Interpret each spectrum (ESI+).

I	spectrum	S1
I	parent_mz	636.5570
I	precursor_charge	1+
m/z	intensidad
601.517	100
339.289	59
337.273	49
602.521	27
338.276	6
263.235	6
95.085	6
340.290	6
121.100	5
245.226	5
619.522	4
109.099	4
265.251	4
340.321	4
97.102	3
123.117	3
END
Head-group and chain ions give diacylglycerol: DG 18:1_18:2, C39H70O5, [M+NH4]+. RT 19.6 min.
Annotated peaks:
95.085 = C7H11+
245.226 = C18H29+
263.235 = C18H31O+
337.273 = C21H37O3+
339.289 = C21H39O3+
601.517 = C39H69O4+

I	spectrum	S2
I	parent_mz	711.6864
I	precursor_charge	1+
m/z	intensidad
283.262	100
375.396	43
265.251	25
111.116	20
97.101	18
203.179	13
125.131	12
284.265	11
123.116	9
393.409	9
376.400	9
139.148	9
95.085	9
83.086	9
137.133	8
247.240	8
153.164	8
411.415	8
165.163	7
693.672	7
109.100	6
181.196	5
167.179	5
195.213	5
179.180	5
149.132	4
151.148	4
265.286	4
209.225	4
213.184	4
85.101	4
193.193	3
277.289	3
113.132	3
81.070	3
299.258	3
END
Best formula C45H90O5 as [M+H]+; not identified further. RT 19.7 min.
Annotated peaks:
83.086 = C6H11+
95.085 = C7H11+
97.101 = C7H13+
111.116 = C8H15+
125.131 = C9H17+
137.133 = C10H17+
139.148 = C10H19+
151.148 = C11H19+
153.164 = C11H21+
165.163 = C12H21+
167.179 = C12H23+
179.180 = C13H23+
203.179 = C15H23+
265.251 = C18H33O+
283.262 = C18H35O2+
375.396 = C27H51+
393.409 = C27H53O+
693.672 = C45H89O4+

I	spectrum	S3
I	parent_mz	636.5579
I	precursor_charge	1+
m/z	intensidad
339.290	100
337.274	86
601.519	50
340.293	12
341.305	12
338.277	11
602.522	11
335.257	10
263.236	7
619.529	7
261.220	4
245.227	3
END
Ion formula C39H74NO5+; adduct and structure open. Likely class: Glycerolipids. RT 19.8 min.
Annotated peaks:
261.220 = C18H29O+
263.236 = C18H31O+
335.257 = C21H35O3+
337.274 = C21H37O3+
339.290 = C24H37N+•
341.305 = C21H41O3+
601.519 = C39H69O4+
619.529 = C39H71O5+

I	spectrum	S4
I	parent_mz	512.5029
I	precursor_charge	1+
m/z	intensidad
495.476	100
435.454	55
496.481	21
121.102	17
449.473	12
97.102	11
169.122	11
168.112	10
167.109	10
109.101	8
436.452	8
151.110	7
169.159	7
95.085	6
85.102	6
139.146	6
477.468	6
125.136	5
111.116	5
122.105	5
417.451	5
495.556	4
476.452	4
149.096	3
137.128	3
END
C32H66NO3+; most likely C32H62O3 as [M+NH4]+. No structure assigned. Likely class: Fatty Acyls. RT 19.8 min.
Annotated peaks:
85.102 = C6H13+
95.085 = C7H11+
109.101 = C8H13+
151.110 = C10H15O+
169.122 = C10H17O2+
169.159 = C11H21O+
435.454 = C30H59O+
436.452 = C29H58NO+
495.476 = C32H63O3+

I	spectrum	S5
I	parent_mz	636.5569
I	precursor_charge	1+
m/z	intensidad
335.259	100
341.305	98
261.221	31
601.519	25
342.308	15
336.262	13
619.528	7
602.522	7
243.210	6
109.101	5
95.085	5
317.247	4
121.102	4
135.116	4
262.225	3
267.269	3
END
Lipid: DG 18:0_18:3 (C39H70O5, [M+NH4]+). Double-bond positions are not determined. RT 20.0 min.
Annotated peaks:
95.085 = C7H11+
109.101 = C8H13+
243.210 = C18H27+
261.221 = C18H29O+
335.259 = C21H35O3+
341.305 = C21H41O3+
601.519 = C39H69O4+
619.528 = C39H71O5+

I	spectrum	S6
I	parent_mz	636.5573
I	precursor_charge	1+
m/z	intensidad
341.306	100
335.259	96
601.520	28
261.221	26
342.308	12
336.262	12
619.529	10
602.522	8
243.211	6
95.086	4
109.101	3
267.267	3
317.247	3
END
Ion formula C39H74NO5+; adduct and structure open. RT 20.0 min.
Annotated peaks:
243.211 = C18H27+
261.221 = C18H29O+
335.259 = C24H33N+•
341.306 = C24H39N+•
601.520 = C39H69O4+
619.529 = C39H71O5+

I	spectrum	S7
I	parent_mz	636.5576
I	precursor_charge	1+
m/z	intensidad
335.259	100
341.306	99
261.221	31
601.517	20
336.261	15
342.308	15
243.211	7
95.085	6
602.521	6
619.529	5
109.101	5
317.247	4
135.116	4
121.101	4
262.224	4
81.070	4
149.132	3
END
Ion formula C39H74NO5+; adduct and structure open. Likely class: Glycerolipids. RT 20.0 min.
Annotated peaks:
95.085 = C7H11+
109.101 = C8H13+
243.211 = C18H27+
261.221 = C18H29O+
317.247 = C21H33O2+
335.259 = C24H33N+•
341.306 = C21H41O3+
601.517 = C39H69O4+
619.529 = C39H71O5+

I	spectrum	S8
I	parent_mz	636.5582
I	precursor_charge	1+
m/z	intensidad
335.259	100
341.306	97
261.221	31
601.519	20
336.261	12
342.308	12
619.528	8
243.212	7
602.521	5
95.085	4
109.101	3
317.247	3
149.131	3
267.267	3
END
Ion formula C39H74NO5+; adduct and structure open. RT 20.0 min.
Annotated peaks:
261.221 = C18H29O+
335.259 = C21H35O3+
341.306 = C24H39N+•
601.519 = C39H69O4+
619.528 = C39H71O5+

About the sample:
Organism or sample type: Euphorbia hirta
Acquired on: Maxis II q-TOF
Preparation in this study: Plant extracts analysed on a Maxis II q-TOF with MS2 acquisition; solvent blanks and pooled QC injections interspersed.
Title: Various plant parts
